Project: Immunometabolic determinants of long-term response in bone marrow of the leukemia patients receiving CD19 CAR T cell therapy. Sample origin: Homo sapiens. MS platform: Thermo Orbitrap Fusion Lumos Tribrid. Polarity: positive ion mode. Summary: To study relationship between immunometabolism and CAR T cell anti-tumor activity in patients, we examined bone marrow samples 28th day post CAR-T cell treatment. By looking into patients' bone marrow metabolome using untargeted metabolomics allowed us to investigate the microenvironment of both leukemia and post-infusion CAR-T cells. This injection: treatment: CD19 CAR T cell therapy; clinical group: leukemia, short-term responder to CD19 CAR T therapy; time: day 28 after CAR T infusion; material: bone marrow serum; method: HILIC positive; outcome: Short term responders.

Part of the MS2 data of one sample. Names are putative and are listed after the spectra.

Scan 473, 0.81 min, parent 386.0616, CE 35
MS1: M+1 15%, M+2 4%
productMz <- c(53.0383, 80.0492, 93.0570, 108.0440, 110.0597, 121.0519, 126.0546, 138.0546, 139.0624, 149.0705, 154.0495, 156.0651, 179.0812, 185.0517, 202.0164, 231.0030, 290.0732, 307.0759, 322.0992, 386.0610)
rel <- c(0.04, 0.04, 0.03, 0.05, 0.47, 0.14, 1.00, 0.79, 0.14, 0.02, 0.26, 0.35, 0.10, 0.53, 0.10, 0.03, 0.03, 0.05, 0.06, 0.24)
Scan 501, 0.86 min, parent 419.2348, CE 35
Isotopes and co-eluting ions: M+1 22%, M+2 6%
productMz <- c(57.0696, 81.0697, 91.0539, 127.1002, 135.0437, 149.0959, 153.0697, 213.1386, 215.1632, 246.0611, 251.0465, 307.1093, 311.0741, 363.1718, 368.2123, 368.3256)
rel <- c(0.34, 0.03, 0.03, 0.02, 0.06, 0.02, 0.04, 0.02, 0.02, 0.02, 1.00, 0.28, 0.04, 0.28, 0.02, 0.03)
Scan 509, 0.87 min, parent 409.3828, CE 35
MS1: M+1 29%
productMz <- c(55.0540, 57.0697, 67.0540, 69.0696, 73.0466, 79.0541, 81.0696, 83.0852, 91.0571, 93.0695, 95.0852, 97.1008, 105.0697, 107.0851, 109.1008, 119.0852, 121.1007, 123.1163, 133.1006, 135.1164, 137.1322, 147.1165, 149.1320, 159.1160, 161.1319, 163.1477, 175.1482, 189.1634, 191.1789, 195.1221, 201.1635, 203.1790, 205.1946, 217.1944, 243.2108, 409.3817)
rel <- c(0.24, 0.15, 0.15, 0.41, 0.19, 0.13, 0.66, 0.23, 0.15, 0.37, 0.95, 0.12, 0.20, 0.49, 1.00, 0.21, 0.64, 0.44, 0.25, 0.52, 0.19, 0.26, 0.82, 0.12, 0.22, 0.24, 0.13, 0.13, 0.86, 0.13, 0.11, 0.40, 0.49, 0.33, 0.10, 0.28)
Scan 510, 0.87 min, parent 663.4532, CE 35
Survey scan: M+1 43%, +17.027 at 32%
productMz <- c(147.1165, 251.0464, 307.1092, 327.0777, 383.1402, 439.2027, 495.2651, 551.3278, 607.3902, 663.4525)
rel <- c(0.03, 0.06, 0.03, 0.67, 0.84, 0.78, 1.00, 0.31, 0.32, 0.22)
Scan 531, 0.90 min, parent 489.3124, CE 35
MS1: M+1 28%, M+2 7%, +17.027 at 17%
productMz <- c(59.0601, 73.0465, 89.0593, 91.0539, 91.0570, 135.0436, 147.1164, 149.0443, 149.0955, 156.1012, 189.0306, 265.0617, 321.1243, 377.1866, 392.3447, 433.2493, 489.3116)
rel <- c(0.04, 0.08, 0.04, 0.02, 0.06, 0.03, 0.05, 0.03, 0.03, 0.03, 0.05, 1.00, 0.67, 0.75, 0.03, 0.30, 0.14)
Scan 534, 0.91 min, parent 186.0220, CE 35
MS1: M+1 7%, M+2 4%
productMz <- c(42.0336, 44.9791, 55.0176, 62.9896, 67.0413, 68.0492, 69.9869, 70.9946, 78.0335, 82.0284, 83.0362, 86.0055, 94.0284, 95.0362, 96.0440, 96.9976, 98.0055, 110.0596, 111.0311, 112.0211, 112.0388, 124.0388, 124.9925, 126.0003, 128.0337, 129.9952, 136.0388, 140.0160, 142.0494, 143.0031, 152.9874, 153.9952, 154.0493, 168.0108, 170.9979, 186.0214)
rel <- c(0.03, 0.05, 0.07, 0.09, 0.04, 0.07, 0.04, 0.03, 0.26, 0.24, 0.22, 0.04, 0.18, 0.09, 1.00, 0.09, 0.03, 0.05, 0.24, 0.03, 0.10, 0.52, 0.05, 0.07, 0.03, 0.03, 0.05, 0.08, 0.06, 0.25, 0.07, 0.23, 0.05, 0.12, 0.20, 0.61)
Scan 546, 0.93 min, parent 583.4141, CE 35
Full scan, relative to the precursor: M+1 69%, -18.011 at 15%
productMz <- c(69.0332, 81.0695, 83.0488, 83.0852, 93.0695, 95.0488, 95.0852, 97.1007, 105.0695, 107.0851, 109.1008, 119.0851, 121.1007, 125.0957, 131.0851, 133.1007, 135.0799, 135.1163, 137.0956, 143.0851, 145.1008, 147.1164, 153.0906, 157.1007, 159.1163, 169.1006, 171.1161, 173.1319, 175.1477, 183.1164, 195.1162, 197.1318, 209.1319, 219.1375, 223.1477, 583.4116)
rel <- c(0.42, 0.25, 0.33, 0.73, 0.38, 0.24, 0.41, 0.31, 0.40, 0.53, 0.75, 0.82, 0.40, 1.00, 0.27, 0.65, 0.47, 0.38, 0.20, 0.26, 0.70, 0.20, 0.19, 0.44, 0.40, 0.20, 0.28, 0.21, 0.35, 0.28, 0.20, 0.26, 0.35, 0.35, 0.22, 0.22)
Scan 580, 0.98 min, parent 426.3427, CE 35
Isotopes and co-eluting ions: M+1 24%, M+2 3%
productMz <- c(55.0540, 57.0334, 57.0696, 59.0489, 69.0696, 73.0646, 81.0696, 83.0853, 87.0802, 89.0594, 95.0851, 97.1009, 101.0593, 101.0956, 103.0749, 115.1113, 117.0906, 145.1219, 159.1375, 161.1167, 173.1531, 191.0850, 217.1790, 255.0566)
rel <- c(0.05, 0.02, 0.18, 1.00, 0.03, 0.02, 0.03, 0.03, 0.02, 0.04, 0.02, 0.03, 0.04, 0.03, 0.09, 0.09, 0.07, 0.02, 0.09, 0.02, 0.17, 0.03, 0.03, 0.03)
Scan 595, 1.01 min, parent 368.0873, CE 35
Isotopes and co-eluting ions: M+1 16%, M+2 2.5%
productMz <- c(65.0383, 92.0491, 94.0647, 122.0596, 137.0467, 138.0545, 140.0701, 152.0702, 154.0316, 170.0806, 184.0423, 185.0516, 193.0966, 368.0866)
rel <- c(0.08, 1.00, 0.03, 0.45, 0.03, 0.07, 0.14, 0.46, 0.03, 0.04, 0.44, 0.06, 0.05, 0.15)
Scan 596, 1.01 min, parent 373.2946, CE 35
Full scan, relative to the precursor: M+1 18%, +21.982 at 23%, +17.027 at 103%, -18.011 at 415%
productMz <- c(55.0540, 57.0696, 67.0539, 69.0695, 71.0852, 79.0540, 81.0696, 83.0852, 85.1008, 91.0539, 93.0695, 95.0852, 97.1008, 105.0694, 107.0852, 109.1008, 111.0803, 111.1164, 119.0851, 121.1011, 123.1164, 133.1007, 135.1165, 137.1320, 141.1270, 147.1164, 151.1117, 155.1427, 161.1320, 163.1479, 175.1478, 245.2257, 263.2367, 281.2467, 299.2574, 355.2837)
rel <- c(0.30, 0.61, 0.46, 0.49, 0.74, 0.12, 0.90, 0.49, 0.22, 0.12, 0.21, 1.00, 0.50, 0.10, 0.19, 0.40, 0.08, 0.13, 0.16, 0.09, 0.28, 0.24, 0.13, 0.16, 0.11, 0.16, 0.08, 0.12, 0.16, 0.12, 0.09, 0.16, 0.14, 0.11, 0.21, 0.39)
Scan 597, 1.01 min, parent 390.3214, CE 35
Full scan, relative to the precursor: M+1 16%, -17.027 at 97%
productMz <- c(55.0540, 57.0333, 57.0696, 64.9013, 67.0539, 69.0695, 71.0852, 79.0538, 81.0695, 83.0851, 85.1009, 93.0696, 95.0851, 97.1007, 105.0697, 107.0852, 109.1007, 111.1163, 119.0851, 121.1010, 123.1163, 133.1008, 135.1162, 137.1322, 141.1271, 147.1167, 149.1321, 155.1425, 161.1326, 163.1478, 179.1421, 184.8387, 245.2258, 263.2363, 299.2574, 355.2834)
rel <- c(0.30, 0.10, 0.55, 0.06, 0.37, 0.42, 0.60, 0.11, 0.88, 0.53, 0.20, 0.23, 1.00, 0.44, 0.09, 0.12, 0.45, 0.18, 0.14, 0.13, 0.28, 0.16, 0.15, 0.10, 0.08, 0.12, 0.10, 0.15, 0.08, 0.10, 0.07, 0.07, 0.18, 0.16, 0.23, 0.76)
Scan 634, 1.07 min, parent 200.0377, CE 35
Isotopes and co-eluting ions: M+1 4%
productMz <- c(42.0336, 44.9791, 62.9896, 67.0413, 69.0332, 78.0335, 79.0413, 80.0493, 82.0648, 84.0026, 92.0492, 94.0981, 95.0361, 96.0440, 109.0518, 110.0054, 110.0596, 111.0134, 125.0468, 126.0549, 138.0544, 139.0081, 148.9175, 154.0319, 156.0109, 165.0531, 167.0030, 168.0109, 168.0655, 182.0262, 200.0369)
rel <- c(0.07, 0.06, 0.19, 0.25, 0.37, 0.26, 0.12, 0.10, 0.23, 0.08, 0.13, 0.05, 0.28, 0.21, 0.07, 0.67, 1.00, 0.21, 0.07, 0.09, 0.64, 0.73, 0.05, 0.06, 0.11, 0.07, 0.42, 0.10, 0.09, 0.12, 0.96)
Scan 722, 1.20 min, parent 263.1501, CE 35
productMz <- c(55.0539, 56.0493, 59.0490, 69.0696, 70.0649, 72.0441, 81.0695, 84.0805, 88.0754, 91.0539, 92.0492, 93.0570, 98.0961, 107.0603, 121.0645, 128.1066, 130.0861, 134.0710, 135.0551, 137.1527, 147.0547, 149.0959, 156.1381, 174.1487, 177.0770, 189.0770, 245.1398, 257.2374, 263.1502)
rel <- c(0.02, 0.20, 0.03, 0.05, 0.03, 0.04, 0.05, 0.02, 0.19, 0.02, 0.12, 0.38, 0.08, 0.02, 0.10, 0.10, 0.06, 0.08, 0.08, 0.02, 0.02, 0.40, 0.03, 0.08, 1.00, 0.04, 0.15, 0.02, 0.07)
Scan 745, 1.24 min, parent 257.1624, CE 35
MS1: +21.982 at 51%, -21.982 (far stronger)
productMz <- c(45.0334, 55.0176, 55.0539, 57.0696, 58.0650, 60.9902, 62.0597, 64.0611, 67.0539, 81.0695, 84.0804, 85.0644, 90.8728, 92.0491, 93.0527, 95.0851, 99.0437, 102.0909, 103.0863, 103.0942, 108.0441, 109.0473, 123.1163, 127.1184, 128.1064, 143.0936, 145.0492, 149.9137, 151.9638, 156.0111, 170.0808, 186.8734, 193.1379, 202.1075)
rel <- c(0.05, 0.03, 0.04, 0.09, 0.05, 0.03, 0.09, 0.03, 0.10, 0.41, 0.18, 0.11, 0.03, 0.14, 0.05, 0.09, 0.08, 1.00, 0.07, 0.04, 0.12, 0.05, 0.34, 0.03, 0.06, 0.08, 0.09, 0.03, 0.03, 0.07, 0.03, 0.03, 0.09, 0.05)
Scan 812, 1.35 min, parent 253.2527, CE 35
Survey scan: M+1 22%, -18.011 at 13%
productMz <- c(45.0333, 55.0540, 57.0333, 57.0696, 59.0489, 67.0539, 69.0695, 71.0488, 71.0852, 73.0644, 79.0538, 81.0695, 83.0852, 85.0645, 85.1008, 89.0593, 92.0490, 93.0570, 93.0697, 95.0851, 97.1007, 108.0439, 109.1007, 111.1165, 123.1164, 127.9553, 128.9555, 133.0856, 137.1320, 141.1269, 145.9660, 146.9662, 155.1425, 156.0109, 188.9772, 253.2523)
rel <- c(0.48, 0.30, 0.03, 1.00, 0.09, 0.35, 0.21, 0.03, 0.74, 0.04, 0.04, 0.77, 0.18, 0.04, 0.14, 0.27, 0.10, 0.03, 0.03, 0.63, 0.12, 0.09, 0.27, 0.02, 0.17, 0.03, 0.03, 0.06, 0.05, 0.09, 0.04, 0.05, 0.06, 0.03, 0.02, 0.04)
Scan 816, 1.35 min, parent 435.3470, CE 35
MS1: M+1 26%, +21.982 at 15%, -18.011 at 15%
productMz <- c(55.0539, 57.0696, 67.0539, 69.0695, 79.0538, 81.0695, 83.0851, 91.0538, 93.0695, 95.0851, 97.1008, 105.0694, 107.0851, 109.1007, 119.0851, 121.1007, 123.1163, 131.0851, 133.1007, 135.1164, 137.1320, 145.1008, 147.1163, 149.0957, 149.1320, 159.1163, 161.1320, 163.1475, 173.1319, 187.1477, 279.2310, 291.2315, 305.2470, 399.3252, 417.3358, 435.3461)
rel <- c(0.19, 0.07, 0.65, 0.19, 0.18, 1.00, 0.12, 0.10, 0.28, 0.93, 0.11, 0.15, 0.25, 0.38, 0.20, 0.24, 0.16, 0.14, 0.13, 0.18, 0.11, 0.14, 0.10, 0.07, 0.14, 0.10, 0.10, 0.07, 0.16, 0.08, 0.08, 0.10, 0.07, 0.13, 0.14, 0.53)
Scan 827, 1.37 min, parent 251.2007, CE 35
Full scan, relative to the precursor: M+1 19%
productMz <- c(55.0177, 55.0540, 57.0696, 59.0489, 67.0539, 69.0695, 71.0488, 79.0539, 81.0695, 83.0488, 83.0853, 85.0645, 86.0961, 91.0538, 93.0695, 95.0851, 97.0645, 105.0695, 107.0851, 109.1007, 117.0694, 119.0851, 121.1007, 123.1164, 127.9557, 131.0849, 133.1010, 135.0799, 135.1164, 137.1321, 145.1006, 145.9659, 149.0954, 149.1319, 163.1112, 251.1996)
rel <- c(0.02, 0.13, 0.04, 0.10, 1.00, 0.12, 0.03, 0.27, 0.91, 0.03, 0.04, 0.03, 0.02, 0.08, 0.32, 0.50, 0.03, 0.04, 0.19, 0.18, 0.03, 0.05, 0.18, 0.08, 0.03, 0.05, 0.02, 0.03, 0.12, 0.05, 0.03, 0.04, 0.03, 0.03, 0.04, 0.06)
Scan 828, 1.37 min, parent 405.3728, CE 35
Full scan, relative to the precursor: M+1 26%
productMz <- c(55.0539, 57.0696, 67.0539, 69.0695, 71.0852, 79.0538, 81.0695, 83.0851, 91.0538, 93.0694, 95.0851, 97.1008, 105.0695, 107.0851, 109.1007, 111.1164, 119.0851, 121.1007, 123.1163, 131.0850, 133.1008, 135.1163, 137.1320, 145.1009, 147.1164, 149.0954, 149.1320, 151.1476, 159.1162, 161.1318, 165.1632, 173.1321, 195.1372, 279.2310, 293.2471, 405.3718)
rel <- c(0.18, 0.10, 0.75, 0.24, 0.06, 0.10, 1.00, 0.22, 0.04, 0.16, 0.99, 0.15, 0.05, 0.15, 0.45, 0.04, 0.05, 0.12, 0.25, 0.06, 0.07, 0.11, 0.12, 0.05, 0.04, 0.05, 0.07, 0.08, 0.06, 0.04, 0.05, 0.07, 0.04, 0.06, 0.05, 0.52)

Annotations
473 (386.0616): Ion C15H14F2N3O5S+, likely [M+H]+ of C15H13F2N3O5S; structure open.
Candidates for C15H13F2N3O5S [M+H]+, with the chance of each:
- COc1c(CS(=O)(=O)c2nc3ccc(OC(F)F)cc3[nH]2)[nH]ccc1=O (in silico) (18%)
- none of these (82%)
Peak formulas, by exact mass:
- 53.0383: C4H5+
- 108.0440: C6H6NO+
- 110.0597: C6H8NO+
- 121.0519: C7H7NO+•
- 126.0546: C6H8NO2+
- 138.0546: C7H8NO2+
- 139.0624: C7H9NO2+•
- 185.0517: C8H7F2N2O+
- 322.0992: C15H14F2N3O3+ loss of O2S
- 386.0610: C15H14F2N3O5S+ precursor
501 (419.2348): Composition C24H36O4P+; not identified further. Class: Organic phosphoric acids and derivatives. May be an in-source fragment.
Peak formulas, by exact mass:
- 57.0696: C4H9+
- 153.0697: C12H9+
- 251.0465: C12H12O4P+
- 363.1718: C20H28O4P+ loss of C4H8
509 (409.3828): Composition C30H49+; not identified further.
Peak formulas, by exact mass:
- 55.0540: C4H7+
- 57.0697: C4H9+
- 67.0540: C5H7+
- 69.0696: C5H9+
- 79.0541: C6H7+
- 81.0696: C6H9+
- 83.0852: C6H11+
- 93.0695: C7H9+
- 95.0852: C7H11+
- 97.1008: C7H13+
- 105.0697: C8H9+
- 107.0851: C8H11+
- 109.1008: C8H13+
- 119.0852: C9H11+
- 121.1007: C9H13+
- 123.1163: C9H15+
- 133.1006: C10H13+
- 135.1164: C10H15+
- 137.1322: C10H17+
- 147.1165: C11H15+
- 149.1320: C11H17+
- 159.1160: C12H15+
- 161.1319: C12H17+
- 163.1477: C12H19+
- 175.1482: C13H19+
- 189.1634: C14H21+
- 191.1789: C14H23+
- 201.1635: C15H21+
- 203.1790: C15H23+
- 205.1946: C15H25+
- 217.1944: C16H25+
- 243.2108: C18H27+
- 409.3817: C30H49+ precursor
510 (663.4532): Composition C42H64O4P+; not identified further.
Peak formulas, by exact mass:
- 251.0464: C12H12O4P+
- 327.0777: C18H16O4P+
- 383.1402: C22H24O4P+
- 439.2027: C26H32O4P+
- 495.2651: C30H40O4P+
- 551.3278: C34H48O4P+
- 607.3902: C38H56O4P+ loss of C4H8
- 663.4525: C42H64O4P+ precursor
531 (489.3124): Ion C29H46O4P+, likely [M+H]+ of C29H45O4P; structure open. Class: Organic phosphoric acids and derivatives.
Candidates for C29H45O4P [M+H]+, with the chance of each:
- bis(2,4-ditert-butylphenyl) methyl phosphate, COP(=O)(Oc1ccc(C(C)(C)C)cc1C(C)(C)C)Oc1ccc(C(C)(C)C)cc1C(C)(C)C (30%)
- Cc1cc(C(C)(C)C)c(OP(=O)(O)Oc2ccc(C(C)(C)C)cc2C(C)(C)C)c(C(C)(C)C)c1 (in silico) (8%)
- none of these (62%)
Peak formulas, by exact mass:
- 147.1164: C11H15+
- 189.0306: C7H10O4P+
- 265.0617: C13H14O4P+
- 321.1243: C17H22O4P+
- 377.1866: C21H30O4P+
- 433.2493: C25H38O4P+ loss of C4H8
- 489.3116: C29H46O4P+ precursor
534 (186.0220): Composition C7H8NO3S+; not identified further.
Peak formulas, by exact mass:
- 44.9791: CHS+
- 55.0176: C3H3O+
- 62.9896: CH3OS+
- 68.0492: C4H6N+
- 78.0335: C5H4N+
- 82.0284: C4H4NO+
- 86.0055: C3H4NS+
- 94.0284: C5H4NO+ loss of C2H4O2S
- 96.0440: C5H6NO+ loss of C2H2O2S
- 110.0596: C6H8NO+ loss of CO2S
- 111.0311: C5H5NO2+•
- 112.0388: C5H6NO2+ loss of C2H2OS
- 124.0388: C6H6NO2+ loss of CH2OS
- 126.0003: C5H4NOS+ loss of C2H4O2
- 136.0388: C7H6NO2+ loss of H2OS
- 140.0160: C6H6NOS+ loss of CH2O2
- 142.0494: C6H8NO3+ loss of CS
- 143.0031: C5H5NO2S+•
- 153.9952: C6H4NO2S+ loss of CH4O
- 154.0493: C7H8NO3+ loss of S
- 168.0108: C7H6NO2S+ loss of H2O
- 170.9979: C6H5NO3S+•
- 186.0214: C7H8NO3S+ precursor
546 (583.4141): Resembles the [M+H]+ spectrum of Astaxanthin (CC(C=CC=C(C)C=CC1C(C)C(=O)C(=O)CC1(C)C)=CC=CC=C(C)C=CC=C(C)C=CC1C(C)C(=O)C(=O)CC1(C)C, m/z 597.3938); the precursor differs by +H2 -O. That gives C40H54O3 ([M+H]+). Treat the relationship as a lead only.
Peak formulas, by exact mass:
- 81.0695: C6H9+
- 83.0852: C6H11+
- 93.0695: C7H9+
- 95.0488: C6H7O+
- 95.0852: C7H11+
- 97.1007: C7H13+
- 105.0695: C8H9+
- 107.0851: C8H11+
- 109.1008: C8H13+
- 119.0851: C9H11+
- 121.1007: C9H13+
- 125.0957: C8H13O+
- 131.0851: C10H11+
- 133.1007: C10H13+
- 135.0799: C9H11O+
- 135.1163: C10H15+
- 137.0956: C9H13O+
- 143.0851: C11H11+
- 145.1008: C11H13+
- 147.1164: C11H15+
- 157.1007: C12H13+
- 159.1163: C12H15+
- 169.1006: C13H13+
- 171.1161: C13H15+
- 173.1319: C13H17+
- 175.1477: C13H19+
- 183.1164: C14H15+
- 195.1162: C15H15+
- 197.1318: C15H17+
- 209.1319: C16H17+
- 223.1477: C17H19+
- 583.4116: C40H55O3+ precursor
580 (426.3427): Ion C21H48NO7+, likely [M+NH4]+ of C21H44O7; structure open.
Peak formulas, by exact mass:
- 55.0540: C4H7+
- 57.0696: C4H9+
- 59.0489: C3H7O+
- 89.0594: C4H9O2+
- 103.0749: C5H11O2+
- 115.1113: C7H15O+
- 117.0906: C6H13O2+
- 159.1375: C9H19O2+
- 173.1531: C10H21O2+
595 (368.0873): [M+H]+ of Pantoprazole sulfide (C16H15F2N3O3S); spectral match. COc1ccnc(CSc2nc3cc(OC(F)F)ccc3[nH]2)c1OC No standard was run, so an isomer is possible.
Peak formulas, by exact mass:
- 65.0383: C5H5+
- 92.0491: C6H6N+
- 94.0647: C6H8N+
- 122.0596: C7H8NO+
- 138.0545: C7H8NO2+ from *c1nccc(OC)c1OC
- 152.0702: C8H10NO2+ from *Cc1nccc(OC)c1OC
- 154.0316: C7H8NOS+
- 185.0516: C8H7F2N2O+ from *c1nc2cc(OC(F)F)ccc2[nH]1
- 368.0866: C16H16F2N3O3S+ precursor
596 (373.2946): Composition C21H41O5+; not identified further.
Peak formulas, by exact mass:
- 55.0540: C4H7+
- 57.0696: C4H9+
- 67.0539: C5H7+
- 69.0695: C5H9+
- 71.0852: C5H11+
- 79.0540: C6H7+
- 81.0696: C6H9+
- 83.0852: C6H11+
- 85.1008: C6H13+
- 91.0539: C7H7+
- 93.0695: C7H9+
- 95.0852: C7H11+
- 97.1008: C7H13+
- 105.0694: C8H9+
- 107.0852: C8H11+
- 109.1008: C8H13+
- 111.0803: C7H11O+
- 111.1164: C8H15+
- 119.0851: C9H11+
- 121.1011: C9H13+
- 123.1164: C9H15+
- 133.1007: C10H13+
- 135.1165: C10H15+
- 137.1320: C10H17+
- 141.1270: C9H17O+
- 147.1164: C11H15+
- 151.1117: C10H15O+
- 155.1427: C10H19O+
- 161.1320: C12H17+
- 163.1479: C12H19+
- 175.1478: C13H19+
- 245.2257: C18H29+
- 263.2367: C18H31O+
- 281.2467: C18H33O2+ loss of C3H8O3
- 299.2574: C18H35O3+ loss of C3H6O2
- 355.2837: C21H39O4+ loss of H2O
597 (390.3214): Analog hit: Isorangiformic acid | CCCCCCCCCCCCCCC(C(=O)O)C(CC(=O)O)C(=O)OC | [M+NH4]+ | delta -13.9793 | +H2 -O. That gives C21H40O5 ([M+NH4]+). The formula is firmer than the structure.
Peak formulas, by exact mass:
- 55.0540: C4H7+
- 57.0696: C4H9+
- 67.0539: C5H7+
- 69.0695: C5H9+
- 71.0852: C5H11+
- 79.0538: C6H7+
- 81.0695: C6H9+
- 83.0851: C6H11+
- 85.1009: C6H13+
- 93.0696: C7H9+
- 95.0851: C7H11+
- 97.1007: C7H13+
- 105.0697: C8H9+
- 107.0852: C8H11+
- 109.1007: C8H13+
- 111.1163: C8H15+
- 119.0851: C9H11+
- 121.1010: C9H13+
- 123.1163: C9H15+
- 133.1008: C10H13+
- 135.1162: C10H15+
- 137.1322: C10H17+
- 147.1167: C11H15+
- 161.1326: C12H17+
- 179.1421: C12H19O+
- 245.2258: C18H29+
- 263.2363: C18H31O+
- 355.2834: C21H39O4+ loss of H2O + NH3
634 (200.0377): Composition C8H10NO3S+; not identified further.
Peak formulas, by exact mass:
- 42.0336: C2H4N+
- 44.9791: CHS+
- 62.9896: CH3OS+
- 69.0332: C4H5O+
- 78.0335: C5H4N+
- 79.0413: C5H5N+•
- 80.0493: C5H6N+
- 82.0648: C5H8N+
- 92.0492: C6H6N+
- 95.0361: C5H5NO+•
- 96.0440: C5H6NO+
- 110.0054: C5H4NS+ loss of C3H6O3
- 110.0596: C6H8NO+ loss of C2H2O2S
- 111.0134: C5H5NS+•
- 126.0549: C6H8NO2+ loss of C2H2OS
- 138.0544: C7H8NO2+ loss of CH2OS
- 139.0081: C6H5NOS+•
- 154.0319: C7H8NOS+ loss of CH2O2
- 156.0109: C6H6NO2S+ loss of C2H4O
- 167.0030: C7H5NO2S+•
- 168.0109: C7H6NO2S+ loss of CH4O
- 168.0655: C8H10NO3+ loss of S
- 182.0262: C8H8NO2S+ loss of H2O
- 200.0369: C8H10NO3S+ precursor
722 (263.1501): Ion C13H19N4O2+, likely [M+H]+ of C13H18N4O2; structure open.
Peak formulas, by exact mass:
- 56.0493: C3H6N+
- 69.0696: C5H9+
- 81.0695: C6H9+
- 88.0754: C4H10NO+
- 92.0492: C6H6N+
- 93.0570: C6H7N+•
- 98.0961: C6H12N+
- 121.0645: C8H9O+
- 128.1066: C7H14NO+
- 130.0861: C6H12NO2+
- 134.0710: C7H8N3+
- 135.0551: C7H7N2O+
- 149.0959: C10H13O+
- 177.0770: C8H9N4O+ loss of C5H10O
- 189.0770: C9H9N4O+ loss of C4H10O
- 245.1398: C13H17N4O+ loss of H2O
- 263.1502: C13H19N4O2+ precursor
745 (257.1624): Ion C14H22N2NaO+, likely [M+Na]+ of C14H22N2O; structure open. This ion alone may not settle the call.
Peak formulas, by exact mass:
- 45.0334: C2H5O+
- 57.0696: C4H9+
- 58.0650: C3H8N+
- 62.0597: C2H8NO+
- 67.0539: C5H7+
- 81.0695: C6H9+
- 84.0804: C5H10N+
- 85.0644: C5H9O+
- 92.0491: C6H6N+
- 95.0851: C7H11+
- 102.0909: C5H12NO+
- 103.0863: C4H11N2O+
- 108.0441: C6H6NO+
- 123.1163: C9H15+
- 128.1064: C7H14NO+
812 (253.2527): Composition C17H33O+; not identified further. Class: Fatty Acyls.
Peak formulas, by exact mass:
- 45.0333: C2H5O+
- 55.0540: C4H7+
- 57.0696: C4H9+
- 59.0489: C3H7O+
- 67.0539: C5H7+
- 69.0695: C5H9+
- 71.0852: C5H11+
- 79.0538: C6H7+
- 81.0695: C6H9+
- 83.0852: C6H11+
- 85.0645: C5H9O+
- 85.1008: C6H13+
- 95.0851: C7H11+
- 97.1007: C7H13+
- 109.1007: C8H13+
- 123.1164: C9H15+
- 137.1320: C10H17+
- 141.1269: C9H17O+
- 155.1425: C10H19O+ loss of C7H14
- 253.2523: C17H33O+ precursor
816 (435.3470): Composition C27H47O4+; not identified further.
Peak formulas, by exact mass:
- 55.0539: C4H7+
- 57.0696: C4H9+
- 67.0539: C5H7+
- 69.0695: C5H9+
- 79.0538: C6H7+
- 81.0695: C6H9+
- 83.0851: C6H11+
- 91.0538: C7H7+
- 93.0695: C7H9+
- 95.0851: C7H11+
- 97.1008: C7H13+
- 105.0694: C8H9+
- 107.0851: C8H11+
- 109.1007: C8H13+
- 119.0851: C9H11+
- 121.1007: C9H13+
- 123.1163: C9H15+
- 131.0851: C10H11+
- 133.1007: C10H13+
- 135.1164: C10H15+
- 137.1320: C10H17+
- 145.1008: C11H13+
- 147.1163: C11H15+
- 149.0957: C10H13O+
- 149.1320: C11H17+
- 159.1163: C12H15+
- 161.1320: C12H17+
- 163.1475: C12H19+
- 173.1319: C13H17+
- 187.1477: C14H19+
- 279.2310: C18H31O2+
- 291.2315: C19H31O2+
- 305.2470: C20H33O2+
- 399.3252: C27H43O2+ loss of 2 H2O
- 417.3358: C27H45O3+ loss of H2O
- 435.3461: C27H47O4+ precursor
827 (251.2007): Composition C16H27O2+; not identified further.
Peak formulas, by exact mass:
- 55.0540: C4H7+
- 57.0696: C4H9+
- 59.0489: C3H7O+
- 67.0539: C5H7+
- 69.0695: C5H9+
- 79.0539: C6H7+
- 81.0695: C6H9+
- 83.0853: C6H11+
- 91.0538: C7H7+
- 93.0695: C7H9+
- 95.0851: C7H11+
- 105.0695: C8H9+
- 107.0851: C8H11+
- 109.1007: C8H13+
- 119.0851: C9H11+
- 121.1007: C9H13+
- 123.1164: C9H15+
- 131.0849: C10H11+
- 135.1164: C10H15+
- 137.1321: C10H17+
- 251.1996: C16H27O2+ precursor
828 (405.3728): Composition C27H49O2+; not identified further.
Peak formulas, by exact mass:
- 55.0539: C4H7+
- 57.0696: C4H9+
- 67.0539: C5H7+
- 69.0695: C5H9+
- 71.0852: C5H11+
- 79.0538: C6H7+
- 81.0695: C6H9+
- 83.0851: C6H11+
- 93.0694: C7H9+
- 95.0851: C7H11+
- 97.1008: C7H13+
- 105.0695: C8H9+
- 107.0851: C8H11+
- 109.1007: C8H13+
- 111.1164: C8H15+
- 119.0851: C9H11+
- 121.1007: C9H13+
- 123.1163: C9H15+
- 131.0850: C10H11+
- 133.1008: C10H13+
- 135.1163: C10H15+
- 137.1320: C10H17+
- 145.1009: C11H13+
- 147.1164: C11H15+
- 149.0954: C10H13O+
- 149.1320: C11H17+
- 151.1476: C11H19+
- 159.1162: C12H15+
- 165.1632: C12H21+
- 173.1321: C13H17+
- 195.1372: C12H19O2+
- 279.2310: C18H31O2+
- 293.2471: C19H33O2+
- 405.3718: C27H49O2+ precursor
